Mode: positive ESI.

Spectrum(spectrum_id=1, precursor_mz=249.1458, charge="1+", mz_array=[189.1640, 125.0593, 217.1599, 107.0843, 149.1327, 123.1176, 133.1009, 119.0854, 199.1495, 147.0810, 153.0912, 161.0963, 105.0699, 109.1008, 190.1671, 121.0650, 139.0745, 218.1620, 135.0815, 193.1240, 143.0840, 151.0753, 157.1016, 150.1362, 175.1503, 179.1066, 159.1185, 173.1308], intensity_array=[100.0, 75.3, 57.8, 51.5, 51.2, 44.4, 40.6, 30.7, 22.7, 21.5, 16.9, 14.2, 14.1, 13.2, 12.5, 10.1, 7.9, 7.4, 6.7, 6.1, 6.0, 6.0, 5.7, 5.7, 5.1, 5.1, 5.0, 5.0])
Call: Formula C15H20O3 ([M+H]+), rings plus double bonds: 6. No structure assigned. Elutes at 4.3 min.
Peak assignments: 105.0699 C8H9+; 107.0843 C8H11+; 109.1008 C8H13+; 119.0854 C9H11+; 121.0650 C8H9O+; 123.1176 C9H15+; 125.0593 C7H9O2+; 133.1009 C10H13+; 135.0815 C9H11O+; 139.0745 C8H11O2+; 147.0810 C10H11O+; 149.1327 C11H17+; 151.0753 C9H11O2+; 153.0912 C9H13O2+; 157.1016 C12H13+; 161.0963 C11H13O+; 179.1066 C11H15O2+

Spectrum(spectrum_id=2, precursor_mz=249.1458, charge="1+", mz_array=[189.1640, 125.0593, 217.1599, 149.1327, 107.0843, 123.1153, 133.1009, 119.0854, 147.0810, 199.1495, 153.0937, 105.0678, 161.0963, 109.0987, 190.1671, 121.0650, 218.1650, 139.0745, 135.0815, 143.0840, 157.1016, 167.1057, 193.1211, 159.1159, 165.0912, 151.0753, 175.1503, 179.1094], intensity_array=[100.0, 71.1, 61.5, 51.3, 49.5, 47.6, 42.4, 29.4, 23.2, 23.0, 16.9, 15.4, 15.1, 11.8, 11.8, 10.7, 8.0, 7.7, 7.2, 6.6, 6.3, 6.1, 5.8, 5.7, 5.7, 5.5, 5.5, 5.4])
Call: Formula C15H20O3 ([M+H]+), rings plus double bonds: 6. No structure assigned. Elutes at 4.3 min.
Peak assignments: 107.0843 C8H11+; 119.0854 C9H11+; 121.0650 C8H9O+; 125.0593 C7H9O2+; 133.1009 C10H13+; 135.0815 C9H11O+; 139.0745 C8H11O2+; 147.0810 C10H11O+; 149.1327 C11H17+; 151.0753 C9H11O2+; 157.1016 C12H13+; 159.1159 C12H15+; 161.0963 C11H13O+; 165.0912 C10H13O2+; 167.1057 C10H15O2+; 193.1211 C12H17O2+

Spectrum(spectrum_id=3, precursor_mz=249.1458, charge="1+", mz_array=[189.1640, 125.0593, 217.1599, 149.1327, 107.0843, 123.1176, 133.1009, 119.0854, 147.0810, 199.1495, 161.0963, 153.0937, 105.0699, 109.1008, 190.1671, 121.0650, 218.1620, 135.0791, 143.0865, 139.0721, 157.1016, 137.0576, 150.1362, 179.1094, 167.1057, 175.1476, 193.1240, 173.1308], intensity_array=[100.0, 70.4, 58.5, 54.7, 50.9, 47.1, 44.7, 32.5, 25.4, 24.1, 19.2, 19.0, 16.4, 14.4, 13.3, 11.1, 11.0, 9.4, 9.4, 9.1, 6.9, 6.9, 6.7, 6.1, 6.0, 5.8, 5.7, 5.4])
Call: Best formula C15H20O3 as [M+H]+; not identified further. Elutes at 4.4 min.
Peak assignments: 105.0699 C8H9+; 107.0843 C8H11+; 109.1008 C8H13+; 119.0854 C9H11+; 121.0650 C8H9O+; 123.1176 C9H15+; 125.0593 C7H9O2+; 133.1009 C10H13+; 135.0791 C9H11O+; 143.0865 C11H11+; 147.0810 C10H11O+; 149.1327 C11H17+; 157.1016 C12H13+; 161.0963 C11H13O+; 167.1057 C10H15O2+; 175.1476 C13H19+

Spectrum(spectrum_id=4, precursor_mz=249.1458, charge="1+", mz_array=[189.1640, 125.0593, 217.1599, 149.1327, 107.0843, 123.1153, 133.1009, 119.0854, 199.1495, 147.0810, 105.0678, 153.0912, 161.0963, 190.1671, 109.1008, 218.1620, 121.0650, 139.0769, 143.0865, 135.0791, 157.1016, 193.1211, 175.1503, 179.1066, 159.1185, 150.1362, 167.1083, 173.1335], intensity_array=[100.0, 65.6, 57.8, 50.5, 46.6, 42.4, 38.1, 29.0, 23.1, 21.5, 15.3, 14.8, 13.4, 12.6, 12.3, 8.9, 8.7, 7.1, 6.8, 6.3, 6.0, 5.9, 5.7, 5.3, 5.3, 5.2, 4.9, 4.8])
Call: Level 4: C15H20O3 | [M+H]+. Elutes at 4.8 min.
Peak assignments: 107.0843 C8H11+; 109.1008 C8H13+; 119.0854 C9H11+; 121.0650 C8H9O+; 125.0593 C7H9O2+; 133.1009 C10H13+; 135.0791 C9H11O+; 143.0865 C11H11+; 147.0810 C10H11O+; 149.1327 C11H17+; 153.0912 C9H13O2+; 157.1016 C12H13+; 161.0963 C11H13O+; 173.1335 C13H17+; 179.1066 C11H15O2+; 193.1211 C12H17O2+

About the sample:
Sample origin: Tasmannia piperita
Mass spectrometer: Xevo G2 XS Tof
Preparation in this study: Plant extract analysed by UPLC-QTOF (Xevo G2 XS) in data-dependent acquisition mode.
Run details: material: plant extract
Dataset: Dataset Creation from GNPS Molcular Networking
